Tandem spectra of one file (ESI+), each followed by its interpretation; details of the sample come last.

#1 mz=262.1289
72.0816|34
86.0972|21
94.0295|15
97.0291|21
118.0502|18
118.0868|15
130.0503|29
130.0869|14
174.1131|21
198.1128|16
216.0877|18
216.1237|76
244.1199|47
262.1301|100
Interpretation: Ion formula C11H20NO6+; adduct and structure open. Likely class: Carboxylic acids and derivatives. (p = 0.94). Eluted at 281 s.
Peak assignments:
  72.0816 C4H10N+
  86.0972 C5H12N+
  94.0295 C5H4NO+
  97.0291 C5H5O2+
  118.0502 C4H8NO3+
  118.0868 C5H12NO2+
  130.0503 C5H8NO3+
  130.0869 C6H12NO2+
  174.1131 C8H16NO3+ (loss of C3H4O3)
  198.1128 C10H16NO3+ (loss of CH2O2 + H2O)
  216.0877 C9H14NO5+ (loss of C2H6O)
  216.1237 C10H18NO4+ (loss of CH2O2)
  244.1199 C11H18NO5+ (loss of H2O)
  262.1301 precursor

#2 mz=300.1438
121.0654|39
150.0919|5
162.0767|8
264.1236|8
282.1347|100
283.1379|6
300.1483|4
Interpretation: C14H22NO6+; most likely C14H21NO6 as [M+H]+. No structure assigned. (p = 0.99). Eluted at 281 s.
Peak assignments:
  121.0654 C8H9O+
  150.0919 C9H12NO+
  162.0767 C6H12NO4+
  264.1236 C14H18NO4+ (loss of 2 H2O)
  282.1347 C14H20NO5+ (loss of H2O)
  300.1483 precursor
Structure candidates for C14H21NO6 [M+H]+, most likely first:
  6% Oc1ccc(CCNCC2(O)OCC(O)C(O)C2O)cc1 (in silico)
  5% OCC1OC(O)(CNCCc2ccc(O)cc2)C(O)C1O (in silico)
  89% other

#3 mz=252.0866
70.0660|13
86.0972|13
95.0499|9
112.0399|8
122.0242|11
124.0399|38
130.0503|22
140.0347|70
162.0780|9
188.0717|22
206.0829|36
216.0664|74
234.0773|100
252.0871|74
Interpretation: Ion formula C12H14NO5+; adduct and structure open. (p = 0.99). Eluted at 281 s.
Peak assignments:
  70.0660 C4H8N+
  95.0499 C6H7O+
  112.0399 C5H6NO2+
  122.0242 C6H4NO2+
  124.0399 C6H6NO2+
  130.0503 C5H8NO3+
  140.0347 C6H6NO3+
  188.0717 C11H10NO2+ (loss of CH2O2 + H2O)
  206.0829 C11H12NO3+ (loss of CH2O2)
  216.0664 C12H10NO3+ (loss of 2 H2O)
  234.0773 C12H12NO4+ (loss of H2O)
  252.0871 precursor

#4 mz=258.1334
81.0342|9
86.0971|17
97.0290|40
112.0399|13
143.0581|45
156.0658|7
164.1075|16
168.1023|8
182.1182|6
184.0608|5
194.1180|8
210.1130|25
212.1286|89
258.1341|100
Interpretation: Ion formula C12H20NO5+; adduct and structure open. Likely class: Carboxylic acids and derivatives. (p = 0.99). Eluted at 284 s.
Peak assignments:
  81.0342 C5H5O+
  86.0971 C5H12N+
  97.0290 C5H5O2+
  112.0399 C5H6NO2+
  156.0658 C7H10NO3+
  164.1075 C10H14NO+ (loss of C2H6O4)
  168.1023 C9H14NO2+ (loss of C3H6O3)
  182.1182 C10H16NO2+ (loss of C2H4O3)
  184.0608 C8H10NO4+ (loss of C4H10O)
  194.1180 C11H16NO2+ (loss of CH2O2 + H2O)
  210.1130 C11H16NO3+ (loss of CH4O2)
  212.1286 C11H18NO3+ (loss of CH2O2)
  258.1341 precursor

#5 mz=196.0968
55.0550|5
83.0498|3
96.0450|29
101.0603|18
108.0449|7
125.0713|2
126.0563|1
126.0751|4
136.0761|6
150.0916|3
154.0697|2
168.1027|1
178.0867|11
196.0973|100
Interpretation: Ion formula C10H14NO3+; adduct and structure open. (p = 0.99). Eluted at 284 s.
Peak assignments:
  55.0550 C4H7+
  83.0498 C5H7O+
  96.0450 C5H6NO+
  101.0603 C5H9O2+ (loss of C5H5NO)
  108.0449 C6H6NO+ (loss of C4H8O2)
  126.0563 C6H8NO2+ (loss of C4H6O)
  136.0761 C8H10NO+ (loss of C2H4O2)
  150.0916 C9H12NO+ (loss of CH2O2)
  178.0867 C10H12NO2+ (loss of H2O)
  196.0973 precursor

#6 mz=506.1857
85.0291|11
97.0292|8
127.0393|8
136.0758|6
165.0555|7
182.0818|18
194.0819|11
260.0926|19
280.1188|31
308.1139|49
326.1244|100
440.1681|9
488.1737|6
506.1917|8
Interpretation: C21H32NO13+; most likely C21H31NO13 as [M+H]+. No structure assigned. (p = 0.98). Eluted at 284 s.
Peak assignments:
  85.0291 C4H5O2+
  97.0292 C5H5O2+
  127.0393 C6H7O3+
  136.0758 C8H10NO+
  165.0555 C9H9O3+
  182.0818 C9H12NO3+
  194.0819 C10H12NO3+
  260.0926 C14H14NO4+
  280.1188 C14H18NO5+
  308.1139 C15H18NO6+
  326.1244 C15H20NO7+
  506.1917 precursor

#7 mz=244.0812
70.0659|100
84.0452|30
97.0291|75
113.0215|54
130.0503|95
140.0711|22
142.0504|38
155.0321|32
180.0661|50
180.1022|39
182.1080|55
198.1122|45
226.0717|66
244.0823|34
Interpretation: C10H14NO6+; most likely C10H13NO6 as [M+H]+. No structure assigned. (p = 0.97). Eluted at 284 s.
Peak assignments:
  70.0659 C4H8N+
  84.0452 C4H6NO+
  97.0291 C5H5O2+
  130.0503 C5H8NO3+
  140.0711 C7H10NO2+
  142.0504 C6H8NO3+
  180.0661 C9H10NO3+ (loss of CH2O2 + H2O)
  226.0717 C10H12NO5+ (loss of H2O)
  244.0823 precursor

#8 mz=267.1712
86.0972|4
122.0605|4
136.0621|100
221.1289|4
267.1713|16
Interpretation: Not annotated. Eluted at 285 s.

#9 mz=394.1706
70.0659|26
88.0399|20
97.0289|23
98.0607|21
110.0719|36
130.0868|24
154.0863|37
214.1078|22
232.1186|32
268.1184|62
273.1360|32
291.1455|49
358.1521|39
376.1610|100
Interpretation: Ion formula C16H28NO10+; adduct and structure open. (p = 0.99). Eluted at 285 s.
Peak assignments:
  70.0659 C4H8N+
  88.0399 C3H6NO2+
  97.0289 C5H5O2+
  98.0607 C5H8NO+
  130.0868 C6H12NO2+
  154.0863 C8H12NO2+
  214.1078 C10H16NO4+
  232.1186 C10H18NO5+
  268.1184 C13H18NO5+
  291.1455 C13H23O7+
  358.1521 C16H24NO8+ (loss of 2 H2O)
  376.1610 C16H26NO9+ (loss of H2O)

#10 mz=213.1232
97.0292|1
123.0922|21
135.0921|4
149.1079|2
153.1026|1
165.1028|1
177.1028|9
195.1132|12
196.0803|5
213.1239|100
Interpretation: Ion formula C10H17N2O3+; adduct and structure open. (p = 1.00). Eluted at 287 s.
Peak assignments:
  123.0922 C7H11N2+ (loss of C3H6O3)
  135.0921 C8H11N2+ (loss of C2H6O3)
  149.1079 C9H13N2+ (loss of CH2O2 + H2O)
  153.1026 C8H13N2O+ (loss of C2H4O2)
  165.1028 C9H13N2O+ (loss of CH4O2)
  177.1028 C10H13N2O+ (loss of 2 H2O)
  195.1132 C10H15N2O2+ (loss of H2O)
  213.1239 precursor

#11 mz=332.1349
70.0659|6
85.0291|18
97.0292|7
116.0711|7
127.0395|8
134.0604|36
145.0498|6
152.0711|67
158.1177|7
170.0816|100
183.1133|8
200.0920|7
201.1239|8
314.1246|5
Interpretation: C14H22NO8+; most likely C14H21NO8 as [M+H]+. No structure assigned. (p = 0.98). Eluted at 287 s.
Peak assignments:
  70.0659 C4H8N+
  85.0291 C4H5O2+
  97.0292 C5H5O2+
  116.0711 C5H10NO2+
  127.0395 C6H7O3+
  134.0604 C8H8NO+
  145.0498 C6H9O4+
  152.0711 C8H10NO2+
  158.1177 C8H16NO2+
  170.0816 C8H12NO3+
  200.0920 C9H14NO4+
  314.1246 C14H20NO7+ (loss of H2O)

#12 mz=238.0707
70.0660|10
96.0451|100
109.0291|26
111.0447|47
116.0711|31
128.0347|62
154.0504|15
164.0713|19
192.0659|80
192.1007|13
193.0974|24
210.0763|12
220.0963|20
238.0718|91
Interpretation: Ion formula C11H12NO5+; adduct and structure open. (p = 1.00). Eluted at 287 s.
Peak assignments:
  70.0660 C4H8N+
  96.0451 C5H6NO+
  109.0291 C6H5O2+
  111.0447 C6H7O2+
  128.0347 C5H6NO3+
  154.0504 C7H8NO3+ (loss of C4H4O2)
  164.0713 C9H10NO2+ (loss of C2H2O3)
  192.0659 C10H10NO3+ (loss of CH2O2)
  210.0763 C10H12NO4+ (loss of CO)
  238.0718 precursor

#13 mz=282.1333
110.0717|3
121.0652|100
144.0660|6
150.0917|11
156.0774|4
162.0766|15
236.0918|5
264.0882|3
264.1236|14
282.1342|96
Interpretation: Ion formula C14H20NO5+; adduct and structure open. (p = 1.00). Eluted at 288 s.
Peak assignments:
  121.0652 C8H9O+
  144.0660 C6H10NO3+
  150.0917 C9H12NO+
  162.0766 C6H12NO4+
  236.0918 C12H14NO4+ (loss of C2H6O)
  264.1236 C14H18NO4+ (loss of H2O)
  282.1342 precursor

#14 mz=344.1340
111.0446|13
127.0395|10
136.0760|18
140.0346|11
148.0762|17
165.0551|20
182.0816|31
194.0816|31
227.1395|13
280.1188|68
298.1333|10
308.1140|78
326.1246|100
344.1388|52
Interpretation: No annotation. Eluted at 288 s.

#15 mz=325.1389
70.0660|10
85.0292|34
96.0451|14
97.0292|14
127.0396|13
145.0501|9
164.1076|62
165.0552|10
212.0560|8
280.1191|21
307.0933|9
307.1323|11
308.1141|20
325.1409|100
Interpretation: Ion formula C15H21N2O6+; adduct and structure open. (p = 0.99). Eluted at 290 s.
Peak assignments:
  70.0660 C4H8N+
  85.0292 C4H5O2+
  96.0451 C5H6NO+
  97.0292 C5H5O2+
  127.0396 C6H7O3+
  145.0501 C6H9O4+
  164.1076 C10H14NO+
  165.0552 C9H9O3+
  212.0560 C9H10NO5+
  280.1191 C14H18NO5+ (loss of CH3NO)
  308.1141 C15H18NO6+ (loss of NH3)
  325.1409 precursor

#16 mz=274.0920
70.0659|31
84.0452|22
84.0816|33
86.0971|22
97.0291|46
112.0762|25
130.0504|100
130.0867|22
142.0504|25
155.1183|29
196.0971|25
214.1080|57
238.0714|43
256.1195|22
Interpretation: Ion formula C11H16NO7+; adduct and structure open. (p = 0.90). Eluted at 291 s.
Peak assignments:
  70.0659 C4H8N+
  84.0452 C4H6NO+
  84.0816 C5H10N+
  86.0971 C5H12N+
  97.0291 C5H5O2+
  112.0762 C6H10NO+
  130.0504 C5H8NO3+
  130.0867 C6H12NO2+
  142.0504 C6H8NO3+
  196.0971 C10H14NO3+ (loss of CH2O4)
  238.0714 C11H12NO5+ (loss of 2 H2O)

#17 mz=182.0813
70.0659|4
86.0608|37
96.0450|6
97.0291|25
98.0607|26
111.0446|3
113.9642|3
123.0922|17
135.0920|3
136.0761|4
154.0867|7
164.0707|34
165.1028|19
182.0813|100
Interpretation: Ion formula C9H12NO3+; adduct and structure open. (p = 1.00) Co-elutes with scan 14, which gives this ion as a fragment: possibly formed in the source. Eluted at 292 s.
Peak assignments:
  70.0659 C4H8N+
  86.0608 C4H8NO+ (loss of C5H4O2)
  96.0450 C5H6NO+ (loss of C4H6O2)
  97.0291 C5H5O2+ (loss of C4H7NO)
  98.0607 C5H8NO+ (loss of C4H4O2)
  111.0446 C6H7O2+ (loss of C3H5NO)
  136.0761 C8H10NO+ (loss of CH2O2)
  154.0867 C8H12NO2+ (loss of CO)
  164.0707 C9H10NO2+ (loss of H2O)
  182.0813 precursor

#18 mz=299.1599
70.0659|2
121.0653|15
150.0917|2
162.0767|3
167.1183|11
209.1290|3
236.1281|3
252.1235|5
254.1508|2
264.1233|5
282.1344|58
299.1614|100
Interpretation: Ion formula C14H23N2O5+; adduct and structure open. (p = 0.99). Eluted at 294 s.
Peak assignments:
  121.0653 C8H9O+
  162.0767 C6H12NO4+
  167.1183 C9H15N2O+
  209.1290 C11H17N2O2+ (loss of C3H6O3)
  252.1235 C13H18NO4+ (loss of CH5NO)
  264.1233 C14H18NO4+ (loss of H2O + NH3)
  282.1344 C14H20NO5+ (loss of NH3)
  299.1614 precursor

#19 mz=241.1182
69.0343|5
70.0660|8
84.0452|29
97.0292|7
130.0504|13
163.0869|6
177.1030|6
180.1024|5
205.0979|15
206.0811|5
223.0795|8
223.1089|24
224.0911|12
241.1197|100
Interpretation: Ion formula C11H17N2O4+; adduct and structure open. (p = 1.00). Eluted at 294 s.
Peak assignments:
  69.0343 C4H5O+
  70.0660 C4H8N+
  84.0452 C4H6NO+
  97.0292 C5H5O2+
  130.0504 C5H8NO3+
  163.0869 C9H11N2O+ (loss of C2H6O3)
  177.1030 C10H13N2O+ (loss of CH2O2 + H2O)
  180.1024 C10H14NO2+ (loss of CH3NO2)
  205.0979 C11H13N2O2+ (loss of 2 H2O)
  223.1089 C11H15N2O3+ (loss of H2O)
  241.1197 precursor

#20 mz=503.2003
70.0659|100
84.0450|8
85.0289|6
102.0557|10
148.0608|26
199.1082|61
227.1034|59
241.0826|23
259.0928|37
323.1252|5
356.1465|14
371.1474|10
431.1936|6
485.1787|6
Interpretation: C20H31N4O11+; most likely C20H30N4O11 as [M+H]+. No structure assigned. (p = 0.97). Eluted at 295 s.
Peak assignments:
  70.0659 C4H8N+
  84.0450 C4H6NO+
  85.0289 C4H5O2+
  102.0557 C4H8NO2+
  148.0608 C5H10NO4+
  199.1082 C9H15N2O3+
  227.1034 C10H15N2O4+
  241.0826 C10H13N2O5+
  259.0928 C10H15N2O6+
  323.1252 C15H19N2O6+
  356.1465 C15H22N3O7+
  371.1474 C16H23N2O8+

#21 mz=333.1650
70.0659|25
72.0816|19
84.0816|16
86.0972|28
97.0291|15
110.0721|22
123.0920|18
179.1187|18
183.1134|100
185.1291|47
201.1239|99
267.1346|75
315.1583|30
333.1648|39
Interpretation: Tentative composition C14H25N2O7+. This ion alone may not settle the call. (p = 0.64). Eluted at 296 s.
Peak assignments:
  70.0659 C4H8N+
  72.0816 C4H10N+
  84.0816 C5H10N+
  86.0972 C5H12N+
  97.0291 C5H5O2+
  123.0920 C7H11N2+
  179.1187 C10H15N2O+
  183.1134 C9H15N2O2+
  185.1291 C9H17N2O2+
  201.1239 C9H17N2O3+
  267.1346 C13H19N2O4+ (loss of CH6O3)
  333.1648 precursor

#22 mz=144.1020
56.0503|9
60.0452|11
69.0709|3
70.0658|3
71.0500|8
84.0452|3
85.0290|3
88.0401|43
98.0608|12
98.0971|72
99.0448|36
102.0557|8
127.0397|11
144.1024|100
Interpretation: Ion formula C7H14NO2+; adduct and structure open. (p = 1.00). Eluted at 297 s.
Peak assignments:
  56.0503 C3H6N+ (loss of C4H8O2)
  60.0452 C2H6NO+ (loss of C5H8O)
  69.0709 C5H9+ (loss of C2H5NO2)
  70.0658 C4H8N+ (loss of C3H6O2)
  71.0500 C4H7O+ (loss of C3H7NO)
  84.0452 C4H6NO+ (loss of C3H8O)
  85.0290 C4H5O2+ (loss of C3H9N)
  88.0401 C3H6NO2+ (loss of C4H8)
  98.0608 C5H8NO+ (loss of C2H6O)
  98.0971 C6H12N+ (loss of CH2O2)
  99.0448 C5H7O2+ (loss of C2H7N)
  102.0557 C4H8NO2+ (loss of C3H6)
  144.1024 precursor

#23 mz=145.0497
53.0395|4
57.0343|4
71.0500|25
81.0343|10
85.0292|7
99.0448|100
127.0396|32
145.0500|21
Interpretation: Ion formula C6H9O4+; adduct and structure open. (p = 1.00). Eluted at 298 s.
Peak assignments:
  71.0500 C4H7O+ (loss of C2H2O3)
  81.0343 C5H5O+ (loss of CH2O2 + H2O)
  85.0292 C4H5O2+ (loss of C2H4O2)
  99.0448 C5H7O2+ (loss of CH2O2)
  127.0396 C6H7O3+ (loss of H2O)
  145.0500 precursor

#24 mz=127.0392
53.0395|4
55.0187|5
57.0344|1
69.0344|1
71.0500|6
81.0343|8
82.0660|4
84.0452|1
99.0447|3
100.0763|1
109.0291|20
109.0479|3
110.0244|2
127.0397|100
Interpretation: Ion formula C6H7O3+; adduct and structure open. (p = 1.00). Eluted at 298 s.
Peak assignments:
  53.0395 C4H5+ (loss of C2H2O3)
  55.0187 C3H3O+ (loss of C3H4O2)
  57.0344 C3H5O+ (loss of C3H2O2)
  69.0344 C4H5O+ (loss of C2H2O2)
  71.0500 C4H7O+ (loss of C2O2)
  81.0343 C5H5O+ (loss of CH2O2)
  99.0447 C5H7O2+ (loss of CO)
  109.0291 C6H5O2+ (loss of H2O)
  127.0397 precursor

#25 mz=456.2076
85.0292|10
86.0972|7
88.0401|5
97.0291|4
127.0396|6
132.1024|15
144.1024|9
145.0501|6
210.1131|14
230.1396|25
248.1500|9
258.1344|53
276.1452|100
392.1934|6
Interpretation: C18H34NO12+; most likely C18H33NO12 as [M+H]+. No structure assigned. (p = 0.97). Eluted at 299 s.
Peak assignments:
  85.0292 C4H5O2+
  86.0972 C5H12N+
  88.0401 C3H6NO2+
  97.0291 C5H5O2+
  127.0396 C6H7O3+
  132.1024 C6H14NO2+
  144.1024 C7H14NO2+
  145.0501 C6H9O4+
  210.1131 C11H16NO3+
  230.1396 C11H20NO4+
  248.1500 C11H22NO5+
  258.1344 C12H20NO5+
  276.1452 C12H22NO6+
  392.1934 C17H30NO9+ (loss of CH2O2 + H2O)
Structure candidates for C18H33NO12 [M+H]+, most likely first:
  23% CC(C)CC(NCC1(O)OCC(O)C(OC2OC(CO)C(O)C(O)C2O)C1O)C(=O)O
  13% CC(C)CC(NCC1(O)OC(CO)C(OC2OC(CO)C(O)C(O)C2O)C1O)C(=O)O
  64% other

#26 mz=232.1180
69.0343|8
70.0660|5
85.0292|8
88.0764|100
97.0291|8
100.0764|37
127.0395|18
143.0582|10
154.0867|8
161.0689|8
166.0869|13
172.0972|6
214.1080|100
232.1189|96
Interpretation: Ion formula C10H18NO5+; adduct and structure open. (p = 1.00). Eluted at 299 s.
Peak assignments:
  69.0343 C4H5O+
  70.0660 C4H8N+
  85.0292 C4H5O2+
  88.0764 C4H10NO+
  97.0291 C5H5O2+
  100.0764 C5H10NO+
  127.0395 C6H7O3+
  154.0867 C8H12NO2+ (loss of C2H6O3)
  166.0869 C9H12NO2+ (loss of CH6O3)
  172.0972 C8H14NO3+ (loss of C2H4O2)
  214.1080 C10H16NO4+ (loss of H2O)
  232.1189 precursor

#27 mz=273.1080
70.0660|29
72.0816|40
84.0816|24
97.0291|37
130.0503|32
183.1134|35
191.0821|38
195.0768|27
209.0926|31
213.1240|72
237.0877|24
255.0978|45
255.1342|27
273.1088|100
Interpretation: Ion formula C11H17N2O6+; adduct and structure open. (p = 0.95). Eluted at 300 s.
Peak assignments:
  70.0660 C4H8N+
  72.0816 C4H10N+
  84.0816 C5H10N+
  97.0291 C5H5O2+
  130.0503 C5H8NO3+
  183.1134 C9H15N2O2+ (loss of C2H2O4)
  191.0821 C10H11N2O2+ (loss of CH6O4)
  195.0768 C9H11N2O3+ (loss of C2H6O3)
  209.0926 C10H13N2O3+ (loss of CH2O2 + H2O)
  237.0877 C11H13N2O4+ (loss of 2 H2O)
  255.0978 C11H15N2O5+ (loss of H2O)
  273.1088 precursor

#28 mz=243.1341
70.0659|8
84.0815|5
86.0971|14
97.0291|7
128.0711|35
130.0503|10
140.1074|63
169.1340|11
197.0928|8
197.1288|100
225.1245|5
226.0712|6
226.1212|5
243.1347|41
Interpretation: C11H19N2O4+; most likely C11H18N2O4 as [M+H]+. No structure assigned. Likely class: Carboxylic acids and derivatives. (p = 0.86). Eluted at 300 s.
Peak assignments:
  70.0659 C4H8N+
  84.0815 C5H10N+
  86.0971 C5H12N+
  97.0291 C5H5O2+
  128.0711 C6H10NO2+
  130.0503 C5H8NO3+
  140.1074 C8H14NO+
  169.1340 C9H17N2O+ (loss of C2H2O3)
  197.0928 C9H13N2O3+ (loss of C2H6O)
  197.1288 C10H17N2O2+ (loss of CH2O2)
  225.1245 C11H17N2O3+ (loss of H2O)
  243.1347 precursor

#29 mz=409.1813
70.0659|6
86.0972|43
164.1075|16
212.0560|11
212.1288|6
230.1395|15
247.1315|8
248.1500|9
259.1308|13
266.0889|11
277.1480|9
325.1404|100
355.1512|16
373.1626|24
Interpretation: C16H29N2O10+; most likely C16H28N2O10 as [M+H]+. No structure assigned. (p = 0.95). Eluted at 301 s.
Peak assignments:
  70.0659 C4H8N+
  86.0972 C5H12N+
  164.1075 C10H14NO+
  212.0560 C9H10NO5+
  212.1288 C11H18NO3+
  230.1395 C11H20NO4+
  248.1500 C11H22NO5+
  259.1308 C11H19N2O5+
  266.0889 C9H16NO8+
  325.1404 C15H21N2O6+ (loss of CH8O4)
  355.1512 C16H23N2O7+ (loss of 3 H2O)
  373.1626 C16H25N2O8+ (loss of 2 H2O)
Structure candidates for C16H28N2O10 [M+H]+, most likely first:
  23% N-(1-deoxyfructos-1-yl)-isoleucyl-aspartate, CCC(C)C(NCC1(O)OCC(O)C(O)C1O)C(=O)NC(CC(=O)O)C(=O)O
  4% CC(C)CC(NCC(=O)C(O)C(O)C(O)CO)C(=O)NC(CC(=O)O)C(=O)O (in silico)
  73% other

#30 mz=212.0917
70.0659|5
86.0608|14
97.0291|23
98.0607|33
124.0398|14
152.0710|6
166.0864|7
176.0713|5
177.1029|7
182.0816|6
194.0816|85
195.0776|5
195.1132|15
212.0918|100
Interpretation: Ion formula C10H14NO4+; adduct and structure open. (p = 1.00). Eluted at 301 s.
Peak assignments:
  70.0659 C4H8N+
  86.0608 C4H8NO+
  97.0291 C5H5O2+
  98.0607 C5H8NO+
  124.0398 C6H6NO2+ (loss of C4H8O2)
  152.0710 C8H10NO2+ (loss of C2H4O2)
  166.0864 C9H12NO2+ (loss of CH2O2)
  176.0713 C10H10NO2+ (loss of 2 H2O)
  182.0816 C9H12NO3+ (loss of CH2O)
  194.0816 C10H12NO3+ (loss of H2O)
  212.0918 precursor

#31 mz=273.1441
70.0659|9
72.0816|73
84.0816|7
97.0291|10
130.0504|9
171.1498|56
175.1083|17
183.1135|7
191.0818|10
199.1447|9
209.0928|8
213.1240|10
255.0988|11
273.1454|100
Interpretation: Ion formula C12H21N2O5+; adduct and structure open. (p = 0.99). Eluted at 302 s.
Peak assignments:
  70.0659 C4H8N+
  72.0816 C4H10N+
  84.0816 C5H10N+
  97.0291 C5H5O2+
  130.0504 C5H8NO3+
  171.1498 C9H19N2O+
  175.1083 C7H15N2O3+ (loss of C5H6O2)
  183.1135 C9H15N2O2+ (loss of C3H6O3)
  191.0818 C10H11N2O2+ (loss of C2H10O3)
  199.1447 C10H19N2O2+ (loss of C2H2O3)
  209.0928 C10H13N2O3+ (loss of C2H8O2)
  213.1240 C10H17N2O3+ (loss of C2H4O2)
  273.1454 precursor

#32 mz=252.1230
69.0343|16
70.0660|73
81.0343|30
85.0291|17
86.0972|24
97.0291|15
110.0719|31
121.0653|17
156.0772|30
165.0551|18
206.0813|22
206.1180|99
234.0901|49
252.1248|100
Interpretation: Ion formula C13H18NO4+; adduct and structure open. (p = 1.00). Eluted at 302 s.
Peak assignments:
  69.0343 C4H5O+
  70.0660 C4H8N+
  81.0343 C5H5O+
  85.0291 C4H5O2+
  86.0972 C5H12N+
  97.0291 C5H5O2+
  121.0653 C8H9O+
  165.0551 C9H9O3+ (loss of C4H9NO)
  206.0813 C11H12NO3+ (loss of C2H6O)
  206.1180 C12H16NO2+ (loss of CH2O2)
  234.0901 C13H14O4+•
  252.1248 precursor

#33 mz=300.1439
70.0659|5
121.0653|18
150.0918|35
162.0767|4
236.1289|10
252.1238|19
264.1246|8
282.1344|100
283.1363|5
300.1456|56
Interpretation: C14H22NO6+; most likely C14H21NO6 as [M+H]+. No structure assigned. (p = 0.95). Eluted at 304 s.
Peak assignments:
  70.0659 C4H8N+
  121.0653 C8H9O+
  150.0918 C9H12NO+
  236.1289 C13H18NO3+ (loss of CH2O2 + H2O)
  252.1238 C13H18NO4+ (loss of CH4O2)
  264.1246 C14H18NO4+ (loss of 2 H2O)
  282.1344 C14H20NO5+ (loss of H2O)
  300.1456 precursor
Structure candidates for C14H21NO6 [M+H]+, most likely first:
  7% OCC1OC(O)(CNCCc2ccc(O)cc2)C(O)C1O (in silico)
  7% O=C(CNCCc1ccc(O)cc1)C(O)C(O)C(O)CO (in silico)
  86% other

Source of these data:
Source given for the study: cereal vinegar sediment (food)
Mass spectrometer: Q Exactive HF-X
Preparation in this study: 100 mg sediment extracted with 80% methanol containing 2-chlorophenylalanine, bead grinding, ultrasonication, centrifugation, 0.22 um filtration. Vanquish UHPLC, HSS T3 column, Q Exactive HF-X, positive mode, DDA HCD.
Sample: material: cereal vinegar sediment; extract: 80% methanol; method: positive mode, HSS T3, Q Exactive HF-X
Project: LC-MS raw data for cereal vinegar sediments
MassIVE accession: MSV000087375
